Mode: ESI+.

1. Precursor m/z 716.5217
strong (>30%): 575.5084 [C37H67O4+] 576.5070 599.5048 621.4877 [C34H70O7P+ (C5H5NO lost)]
medium (5-30%): 239.2382 [C16H31O+] 263.2351 573.4877 [C37H65O4+] 577.5124 600.5051 622.4871 [C33H69NO7P+ (C6H6O lost)]
-> Level 3: PE 34:2 | C39H74NO8P | [M+H]+. Retention time: 10.3 min.

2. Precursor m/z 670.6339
strong (>30%): 264.2685 [C18H34N+] 282.2809 [C18H36NO+] 300.2916 [C18H38NO2+] 634.6161 [C41H80NO3+ (2 H2O lost)] 652.6261 [C41H82NO4+ (H2O lost)] 653.6269
medium (5-30%): 265.2532 [C18H33O+] 283.2840 654.6276 670.6348 [C41H84NO5+ (precursor)]
-> Ion C41H84NO5+, likely [M+H]+ of C41H83NO5; structure open. Estimated probability 0.98. Retention time: 10.4 min.

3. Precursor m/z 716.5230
strong (>30%): 575.5031 [C37H67O4+] 576.5063 599.5074 621.4854 [C34H70O7P+ (C5H5NO lost)]
medium (5-30%): 120.9684 [C2H2O4P+] 263.2361 [C18H31O+] 573.4872 [C37H65O4+] 577.5096 600.5040 [C38H66NO4+] 622.4861
-> [M+H]+ of PE 34:2, C39H74NO8P (rule-based lipid annotation). Retention time: 10.4 min.

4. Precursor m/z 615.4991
strong (>30%): 335.2582 [C21H35O3+] 337.2754 [C21H37O3+] 615.4993 [C39H67O5+ (precursor)]
medium (5-30%): 135.1174 [C10H15+] 147.1173 [C11H15+] 149.1330 [C11H17+] 261.2219 [C18H29O+] 338.2785 597.4886 [C39H65O4+ (H2O lost)] 598.4937
-> The ion is C39H67O5+. Estimated probability 1.00. Retention time: 10.5 min.

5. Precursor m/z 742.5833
strong (>30%): 262.2539 [C18H32N+]
medium (5-30%): 184.0740 [C9H12O4+•] 250.2535 [C17H32N+] 263.2572 280.2641 [C18H34NO+] 544.5096 [C36H66NO2+] 545.5126 562.5195 [C36H68NO3+] 563.5220 724.5723 [C42H78NO8+ (H2O lost)]
-> Ion C42H80NO9+, likely [M+H]+ of C42H79NO9; structure open. Estimated probability 1.00. Retention time: 10.5 min.

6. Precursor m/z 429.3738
strong (>30%): 165.0919 [C10H13O2+]
medium (5-30%): 149.0977 [C10H13O+] 163.1118 [C11H15O+] 166.0962 177.0925 [C11H13O2+] 191.1082 [C12H15O2+] 205.1234 [C13H17O2+] 219.1392 [C14H19O2+] 233.1568 429.3748 [C29H49O2+ (precursor)]
-> The ion is C29H49O2+. Likely class: Prenol lipids. Estimated probability 0.99. Retention time: 10.5 min.
Possible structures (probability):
  Cc1c(C)c2c(c(C)c1O)C=CC(C)(CCCC(C)CCCC(C)CCCC(C)C)O2 as [M+H]+ 0.12
  Tocopherylquinone, CC1=C(C)C(=O)C(CCC(C)(O)CCCC(C)CCCC(C)CCCC(C)C)=C(C)C1=O as [M+H-H2O]+ 0.09
  Cc1c(C)c2c(c(C)c1O)CCC(C)(CCCC(C)CCCC(C)CCCC(C)(C)O)O2 as [M+H-H2O]+ 0.04
  13-hydroxy-alpha-tocopherol, Cc1c(C)c2c(c(C)c1O)CCC(C)(CCCC(C)CCCC(C)CCCC(C)CO)O2 as [M+H-H2O]+ 0.03
  something else 0.72

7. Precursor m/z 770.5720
strong (>30%): 184.0742 [C5H15NO4P+] 207.9988 262.2533 [C18H32N+]
medium (5-30%): 250.2539 [C17H32N+] 263.2574 563.5037 [C36H67O4+] 570.5233 588.5370 [C38H70NO3+] 750.5874 770.5695 [C43H81NO8P+ (precursor)]
-> Tentative composition C43H81NO8P+. Estimated probability 0.84. Retention time: 10.5 min.

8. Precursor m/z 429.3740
strong (>30%): 165.0917 [C10H13O2+]
medium (5-30%): 149.0954 [C10H13O+] 163.1133 [C11H15O+] 164.0803 166.0957 177.0933 191.1083 [C12H15O2+] 205.1218 [C13H17O2+] 247.1708 [C16H23O2+] 429.3739 [C29H49O2+ (precursor)]
-> The ion is C29H49O2+. Likely class: Prenol lipids. Estimated probability 0.99. Retention time: 10.5 min.
Possible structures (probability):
  Cc1c(C)c2c(c(C)c1O)C=CC(C)(CCCC(C)CCCC(C)CCCC(C)C)O2 as [M+H]+ 0.12
  Tocopherylquinone, CC1=C(C)C(=O)C(CCC(C)(O)CCCC(C)CCCC(C)CCCC(C)C)=C(C)C1=O as [M+H-H2O]+ 0.09
  Cc1c(C)c2c(c(C)c1O)CCC(C)(CCCC(C)CCCC(C)CCCC(C)(C)O)O2 as [M+H-H2O]+ 0.04
  13-hydroxy-alpha-tocopherol, Cc1c(C)c2c(c(C)c1O)CCC(C)(CCCC(C)CCCC(C)CCCC(C)CO)O2 as [M+H-H2O]+ 0.03
  something else 0.72

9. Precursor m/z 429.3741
strong (>30%): 165.0917 [C10H13O2+]
medium (5-30%): 149.0975 [C10H13O+] 163.1118 [C11H15O+] 166.0955 177.0915 [C11H13O2+] 191.1075 [C12H15O2+] 205.1229 [C13H17O2+] 219.1390 [C14H19O2+] 247.1736 429.3725 [C29H49O2+ (precursor)]
-> The ion is C29H49O2+. Estimated probability 0.96. Retention time: 10.7 min.

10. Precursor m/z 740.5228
strong (>30%): 599.5038 [C39H67O4+] 600.5095
medium (5-30%): 184.0754 263.2389 [C18H31O+] 337.2754 [C21H37O3+] 601.5176
weak (<5%): 264.2411 264.2674 306.2808 599.4126
-> The ion is C41H75NO8P+. Estimated probability 1.00. Retention time: 10.8 min.

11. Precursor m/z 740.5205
strong (>30%): 599.5040 [C39H67O4+] 600.5085
medium (5-30%): 184.0750 263.2374 [C18H31O+] 306.2795 [C20H36NO+] 337.2746 [C21H37O3+] 601.5133
-> The ion is C41H75NO8P+. Estimated probability 1.00. Retention time: 10.8 min.

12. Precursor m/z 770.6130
strong (>30%): 262.2542 [C18H32N+]
medium (5-30%): 250.2523 [C17H32N+] 263.2585 280.2648 [C18H34NO+] 572.5424 [C38H70NO2+] 573.5446 574.5558 [C38H72NO2+] 590.5536 [C38H72NO3+] 591.5536 [C42H71O+] 752.6021 [C44H82NO8+ (H2O lost)]
-> [M+H]+ of HexCer 38:2;O3, C44H83NO9. Estimated probability 0.99. Retention time: 11.0 min.

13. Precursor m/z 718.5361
strong (>30%): 577.5196 [C37H69O4+] 578.5217
medium (5-30%): 339.2883 [C21H39O3+] 574.4919 575.4987 576.5084 579.5237 599.5071 621.4854 [C34H70O7P+ (C5H7NO lost)] 622.4817 [C33H69NO7P+ (C6H8O lost)]
-> Fragments are those of a phosphatidylethanolamine. Mass fits PE 34:1, C39H76NO8P, as [M+H]+. Sum composition; the individual chains are not resolved. Retention time: 11.1 min.

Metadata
Source given for the study: food metagenome
Mass spectrometer: maXis
Preparation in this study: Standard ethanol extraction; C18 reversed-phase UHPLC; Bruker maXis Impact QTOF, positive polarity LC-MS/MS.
This injection: method: C18 RP-UHPLC, positive mode, maXis Impact; extract: ethanol; material: taro root
Title: GFOP - Food - Plate20 fruit/veg
